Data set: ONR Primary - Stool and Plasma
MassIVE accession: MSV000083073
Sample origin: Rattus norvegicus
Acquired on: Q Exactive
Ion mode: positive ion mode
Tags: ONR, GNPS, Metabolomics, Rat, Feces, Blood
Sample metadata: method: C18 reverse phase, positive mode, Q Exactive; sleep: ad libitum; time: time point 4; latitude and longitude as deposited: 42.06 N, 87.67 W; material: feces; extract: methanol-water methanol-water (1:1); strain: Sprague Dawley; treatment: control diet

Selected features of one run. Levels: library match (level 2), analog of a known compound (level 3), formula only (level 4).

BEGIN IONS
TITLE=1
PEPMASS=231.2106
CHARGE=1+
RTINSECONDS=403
53.0273 3
55.0551 5 C4H7+
67.0551 8 C5H7+
69.0706 7 C5H9+
79.0549 4 C6H7+
81.0706 36 C6H9+
83.0862 7 C6H11+
91.0546 6 C7H7+
93.0703 15 C7H9+
95.0860 42 C7H11+
97.1021 5 C7H13+
105.0702 10 C8H9+
107.0861 20 C8H11+
109.1017 30 C8H13+
119.0858 10 C9H11+
121.1014 48 C9H13+
123.1172 14 C9H15+
131.0852 3 C10H11+
133.1016 14 C10H13+ (loss of C7H14)
135.1169 67 C10H15+ (loss of C7H12)
145.1014 8 C11H13+ (loss of C6H14)
147.1176 16 C11H15+ (loss of C6H12)
149.1326 40 C11H17+ (loss of C6H10)
157.1012 9
161.1324 26 C12H17+ (loss of C5H10)
171.1175 6
173.1318 5
175.1483 24 C13H19+ (loss of C4H8)
179.0486 4
187.1487 8 C14H19+ (loss of C3H8)
189.1638 9 C14H21+ (loss of C3H6)
213.1639 27
231.2107 100 precursor
END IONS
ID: Ion formula C17H27+; adduct and structure open.
Candidates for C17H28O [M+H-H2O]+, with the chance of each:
OC1(C2CCC3CCCCC3C2)C2CCCCC21: 11%
8-(cyclohepten-1-yl)spiro[4.5]decan-8-ol, OC1(C2=CCCCCC2)CCC2(CCCC2)CC1: 5%
di(cycloocten-1-yl)methanol, OC(C1=CCCCCCC1)C1=CCCCCCC1: 4%
other: 80%

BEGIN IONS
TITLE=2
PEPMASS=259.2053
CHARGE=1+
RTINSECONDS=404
58.0659 4
67.0549 7 C5H7+
81.0705 10 C6H9+
93.0705 7 C7H9+
95.0861 10 C7H11+
97.0652 4 C6H9O+
105.0700 5 C8H9+
107.0858 10 C8H11+
109.1017 11 C8H13+
111.0813 4 C7H11O+
119.0862 6 C9H11+
121.1016 10 C9H13+
129.0182 4
131.0858 4 C10H11+
133.1011 9 C10H13+
135.1170 12 C10H15+
140.0685 4
145.1011 20 C11H13+
147.1171 9 C11H15+
149.1324 17 C11H17+
159.1166 11 C12H15+
161.1330 5 C12H17+ (loss of C6H10O)
163.1116 4 C11H15O+ (loss of C7H12)
163.1477 8 C12H19+ (loss of C6H8O)
171.1175 10 C13H15+ (loss of C5H12O)
185.1325 11 C14H17+ (loss of C4H10O)
199.1482 11 C15H19+ (loss of C3H8O)
201.1645 6 C15H21+ (loss of C3H6O)
213.1638 8 C16H21+ (loss of C2H6O)
215.1797 11 C16H23+ (loss of C2H4O)
241.1950 89 C18H25+ (loss of H2O)
242.1985 9
259.2058 100 precursor
END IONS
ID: Ion formula C18H27O+; adduct and structure open.

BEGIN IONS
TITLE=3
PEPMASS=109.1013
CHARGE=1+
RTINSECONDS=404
55.0551 7 C4H7+ (loss of C4H6)
67.0550 100 C5H7+ (loss of C3H6)
67.9357 4
79.0550 5 C6H7+ (loss of C2H6)
81.0705 28 C6H9+ (loss of C2H4)
86.0069 4
87.0047 48
96.0099 8
109.1016 85 precursor
END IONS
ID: Ion formula C8H13+; adduct and structure open.

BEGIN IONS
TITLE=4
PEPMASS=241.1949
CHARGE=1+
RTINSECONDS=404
54.0350 3
81.0706 4 C6H9+
93.0705 6 C7H9+
95.0862 6 C7H11+
107.0859 6 C8H11+
109.1019 5 C8H13+
119.0860 4 C9H11+
131.0858 9 C10H11+
133.1015 5 C10H13+
143.0864 4 C11H11+ (loss of C7H14)
145.1011 15 C11H13+ (loss of C7H12)
147.1178 6 C11H15+ (loss of C7H10)
157.1017 5 C12H13+ (loss of C6H12)
159.1175 16 C12H15+ (loss of C6H10)
171.1165 7 C13H15+ (loss of C5H10)
185.1327 18 C14H17+ (loss of C4H8)
187.1466 4
199.1486 9 C15H19+ (loss of C3H6)
213.1640 5 C16H21+ (loss of C2H4)
241.1951 100 precursor
END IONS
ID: Ion formula C18H25+; adduct and structure open.

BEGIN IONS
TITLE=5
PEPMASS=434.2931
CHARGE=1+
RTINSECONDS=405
57.0342 11 C3H5O+
57.0708 12 C4H9+
71.0864 8 C5H11+
75.0451 7 C3H7O2+
76.0223 9 C2H6NS+
89.0062 25 C3H5OS+
101.1224 7
107.0166 9 C3H7O2S+
120.0117 57 C3H6NO2S+
122.0274 43 C3H8NO2S+
132.0479 14 C5H10NOS+
133.0323 14 C5H9O2S+
133.8591 6
160.0428 20 C6H10NO2S+
161.0262 10
178.0531 12 C6H12NO3S+
179.0372 100 C6H11O4S+
196.0639 78 C6H14NO4S+
253.0801 7
256.2642 14 C16H34NO+
313.2754 14 C19H37O3+
326.2700 19 C19H36NO3+
358.2417 47 C19H36NO3S+ (loss of C3H8O2)
359.2432 8
366.2430 7
END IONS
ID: Ion C22H44NO5S+, likely [M+H]+ of C22H43NO5S; structure open. Class: Carboxylic acids and derivatives.
Candidates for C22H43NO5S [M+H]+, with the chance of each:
CCCCCCCCCCCCCCCC(=O)NC(CSCC(O)CO)C(=O)O: 50%
CCCCCCCCCCCCCCCC(=O)NC(CSC(CO)CO)C(=O)O: 9%
other: 41%

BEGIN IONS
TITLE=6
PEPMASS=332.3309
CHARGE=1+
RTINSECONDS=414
58.0660 20 C3H8N+
72.9739 5
91.0549 54 C7H7+
176.1774 6
238.3013 8
240.2684 24 C16H34N+ (loss of C7H8)
332.3311 100 precursor
END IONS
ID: [M]+ of C23H42N: Benzyl-dimethyl-tetradecylammonium, CCCCCCCCCCCCCC[N+](C)(C)Cc1ccccc1, or an isomer much like it. Class: Benzene and substituted derivatives.
Candidates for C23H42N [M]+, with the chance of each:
Benzyl-dimethyl-tetradecylammonium, CCCCCCCCCCCCCC[N+](C)(C)Cc1ccccc1: 95%
other: 5%

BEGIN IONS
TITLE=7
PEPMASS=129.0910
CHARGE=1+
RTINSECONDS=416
55.0551 52 C4H7+ (loss of C3H6O2)
69.0706 46 C5H9+ (loss of C2H4O2)
83.0862 100 C6H11+ (loss of CH2O2)
111.0808 11 C7H11O+ (loss of H2O)
129.0910 6 precursor
END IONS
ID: Ion C7H13O2+, likely [M+H]+ of C7H12O2; structure open. Class: Lactones.
Candidates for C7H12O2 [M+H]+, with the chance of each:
CCC1CCCC(=O)O1: 4%
4-butan-2-yloxetan-2-one, CCC(C)C1CC(=O)O1: 4%
CC1CCC(=O)OC1C: 4%
other: 88%

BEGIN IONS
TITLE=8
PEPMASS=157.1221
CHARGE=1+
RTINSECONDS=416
55.0551 32 C4H7+
57.0708 12 C4H9+
67.0552 11 C5H7+ (loss of C4H10O2)
69.0706 100 C5H9+ (loss of C4H8O2)
74.9382 16
79.0552 14 C6H7+ (loss of C3H10O2)
81.0704 51 C6H9+ (loss of C3H8O2)
83.0497 10 C5H7O+ (loss of C4H10O)
83.0861 7 C6H11+ (loss of C3H6O2)
92.9485 5
93.0703 34 C7H9+ (loss of C2H8O2)
95.0861 30 C7H11+ (loss of C2H6O2)
97.0652 18 C6H9O+ (loss of C3H8O)
97.1017 54 C7H13+ (loss of C2H4O2)
111.1173 21 C8H15+ (loss of CH2O2)
115.9645 53
121.1013 47 C9H13+ (loss of 2 H2O)
133.9747 22
139.1117 54 C9H15O+ (loss of H2O)
END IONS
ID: Ion C9H17O2+, likely [M+H]+ of C9H16O2; structure open.
Candidates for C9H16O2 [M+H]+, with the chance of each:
Delta-nonalactone, CCCCC1CCCC(=O)O1: 10%
Allyl hexanoate, C=CCOC(=O)CCCCC: 8%
Hept-trans-2-en-1-yl acetate, CCCCC=CCOC(C)=O: 6%
8-ethyloxocan-2-one, CCC1CCCCCC(=O)O1: 6%
-Nonanolactone, CCCCCC1CCC(=O)O1: 5%
other: 65%

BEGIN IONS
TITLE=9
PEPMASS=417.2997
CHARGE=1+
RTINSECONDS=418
69.0707 6 C5H9+
81.0705 10 C6H9+
83.0861 6 C6H11+
93.0705 5 C7H9+
95.0861 12 C7H11+
97.1017 4 C7H13+
107.0858 4 C8H11+
109.1014 4 C8H13+
121.1013 4 C9H13+
135.1171 5 C10H15+
149.0961 13 C10H13O+
163.1117 8 C11H15O+
165.0910 100 C10H13O2+
175.1118 5 C12H15O+
177.0908 9 C11H13O2+
189.0907 5 C12H13O2+
191.1068 9 C12H15O2+
199.1121 5 C14H15O+
203.1068 10 C13H15O2+
205.1224 13 C13H17O2+
381.2786 4 C26H37O2+ (loss of 2 H2O)
399.2853 14
417.3016 6 precursor
END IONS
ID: Ion formula C26H41O4+; adduct and structure open. Class: Prenol lipids.

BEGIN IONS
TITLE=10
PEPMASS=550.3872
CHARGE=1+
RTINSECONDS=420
86.0972 21 C5H12N+
104.1075 91 C5H14NO+
122.8867 8
125.0000 7 C2H6O4P+
183.9308 7
184.0735 100 C5H15NO4P+
184.9419 6
217.2321 7
END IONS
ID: Lipid: LPC 20:1 (C28H56NO7P, [M+H]+).

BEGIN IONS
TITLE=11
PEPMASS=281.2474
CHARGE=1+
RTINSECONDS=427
55.0185 6 C3H3O+
55.0550 30 C4H7+
57.0707 87 C4H9+
67.0549 65 C5H7+
69.0707 32 C5H9+
71.0499 7 C4H7O+
71.0863 86 C5H11+
79.0550 24 C6H7+
81.0706 100 C6H9+
82.9458 7
83.0505 7
83.0861 34 C6H11+
91.0548 20 C7H7+
93.0704 8 C7H9+
95.0861 60 C7H11+
97.0653 6 C6H9O+
97.1017 36 C7H13+
99.0811 7 C6H11O+
105.0702 9 C8H9+
107.0858 33 C8H11+
109.1015 40 C8H13+
111.1168 12 C8H15+
119.0862 14 C9H11+
121.1017 15 C9H13+
123.1172 40 C9H15+
125.1327 8 C9H17+
133.1017 27 C10H13+
135.1169 13 C10H15+
141.1274 57 C9H17O+
147.1168 11 C11H15+
149.1331 11 C11H17+
161.1328 11
236.8368 7
245.2266 19 C18H29+ (loss of 2 H2O)
263.2372 9 C18H31O+ (loss of H2O)
281.2468 13 precursor
END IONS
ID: Ion formula C18H33O2+; adduct and structure open. Class: Fatty Acyls.

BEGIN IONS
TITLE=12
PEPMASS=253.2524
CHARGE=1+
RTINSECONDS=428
55.0550 10 C4H7+
57.0707 93 C4H9+
67.0550 28 C5H7+
69.0706 16 C5H9+
71.0863 100 C5H11+
73.0655 10 C4H9O+
81.0705 61 C6H9+
83.0862 14 C6H11+
95.0860 33 C7H11+
97.1017 17 C7H13+
109.1016 33 C8H13+
111.1171 9 C8H15+
123.1171 37 C9H15+
137.1326 6 C10H17+
141.1274 68 C9H17O+
169.1587 6 C11H21O+ (loss of C6H12)
235.2419 8 C17H31+ (loss of H2O)
253.2525 29 precursor
END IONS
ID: Ion formula C17H33O+; adduct and structure open. Class: Fatty Acyls.

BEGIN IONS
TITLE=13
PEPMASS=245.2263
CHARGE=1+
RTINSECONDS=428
57.0707 7 C4H9+
67.0550 14 C5H7+
69.0709 8 C5H9+
79.0547 13 C6H7+
81.0705 14 C6H9+
91.0549 25 C7H7+
93.0703 9 C7H9+
95.0861 24 C7H11+
105.0706 19 C8H9+
107.0863 7 C8H11+
109.1016 14 C8H13+
115.8391 7
119.0855 40 C9H11+
121.1016 18 C9H13+
133.1009 46 C10H13+
135.1171 11 C10H15+
147.1170 26 C11H15+ (loss of C7H14)
161.1326 29 C12H17+ (loss of C6H12)
163.1484 14 C12H19+ (loss of C6H10)
175.1484 16 C13H19+ (loss of C5H10)
189.1637 11 C14H21+ (loss of C4H8)
201.8179 7
231.1518 7
245.2263 100 precursor
END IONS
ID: Ion formula C18H29+; adduct and structure open.

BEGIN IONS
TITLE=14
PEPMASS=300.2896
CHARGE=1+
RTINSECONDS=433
57.0708 7 C4H9+
62.0609 100 C2H8NO+
71.0862 6 C5H11+
95.0862 6 C7H11+
283.2630 12 C18H35O2+ (loss of NH3)
300.2903 14 precursor
END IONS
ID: Putatively Palmitoylethanolamide (C18H37NO2, [M+H]+): CCCCCCCCCCCCCCCC(=O)NCCO The spectrum does not place double bonds or branches. (Organic acids and derivatives > Carboximidic acids and derivatives)

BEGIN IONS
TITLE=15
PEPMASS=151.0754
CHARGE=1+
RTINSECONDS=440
64.9952 2
67.0518 2
67.0551 7 C5H7+ (loss of C4H4O2)
68.9435 5
69.0492 2
79.0553 2 C6H7+ (loss of C3H4O2)
81.0705 3 C6H9+ (loss of C3H2O2)
87.0045 5
95.0861 16 C7H11+ (loss of C2O2)
97.0099 4
105.0699 7 C8H9+ (loss of CH2O2)
107.0865 3 C8H11+ (loss of CO2)
111.0203 3
123.0807 23 C8H11O+ (loss of CO)
128.0199 2
151.0755 100 precursor
END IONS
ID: Ion formula C9H11O2+; adduct and structure open.

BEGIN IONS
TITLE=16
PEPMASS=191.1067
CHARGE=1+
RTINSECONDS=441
66.0176 4
103.0618 5
105.0699 7 C8H9+ (loss of C4H6O2)
135.1168 6 C10H15+ (loss of C2O2)
145.9323 6
163.1118 13 C11H15O+ (loss of CO)
173.0965 10 C12H13O+ (loss of H2O)
176.0834 13 C11H12O2+•
182.8607 4
191.1066 100 precursor
END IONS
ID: Ion formula C12H15O2+; adduct and structure open.

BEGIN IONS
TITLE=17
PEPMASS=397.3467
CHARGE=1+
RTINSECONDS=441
69.0707 9 C5H9+
81.0707 15 C6H9+
83.0861 15 C6H11+
93.0706 13 C7H9+
95.0860 49 C7H11+
97.0652 17 C6H9O+
105.0702 8 C8H9+
107.0857 17 C8H11+
109.1021 33 C8H13+
111.0810 28 C7H11O+
119.0859 47 C9H11+
121.1015 18 C9H13+
123.1172 21 C9H15+
133.1017 17 C10H13+
135.1167 15 C10H15+
137.0963 25 C9H13O+
147.1170 31 C11H15+
159.1169 11 C12H15+
161.1329 12 C12H17+
163.1124 8 C11H15O+
171.1171 26 C13H15+
173.1327 22 C13H17+
175.1478 8 C13H19+
185.1327 11 C14H17+
191.1437 8 C13H19O+
196.0168 8
201.1637 7 C15H21+
205.1941 8
213.1631 10
225.1638 10 C17H21+
267.2119 14 C20H27+
289.2531 8 C20H33O+
379.2963 11
379.3363 49 C28H43+ (loss of H2O)
380.3394 13
397.3473 100 precursor
END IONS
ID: Ion formula C28H45O+; adduct and structure open. Class: Steroids and steroid derivatives.

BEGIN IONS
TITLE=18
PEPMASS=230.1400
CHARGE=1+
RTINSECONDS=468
71.0862 2 C5H11+
71.0974 2
107.8446 3
124.0871 7 C6H10N3+
148.0868 11 C8H10N3+ (loss of C4H6N2)
189.1134 6 C10H13N4+ (loss of C2H3N)
230.1401 100 precursor
END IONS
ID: Ion formula C12H16N5+; adduct and structure open.
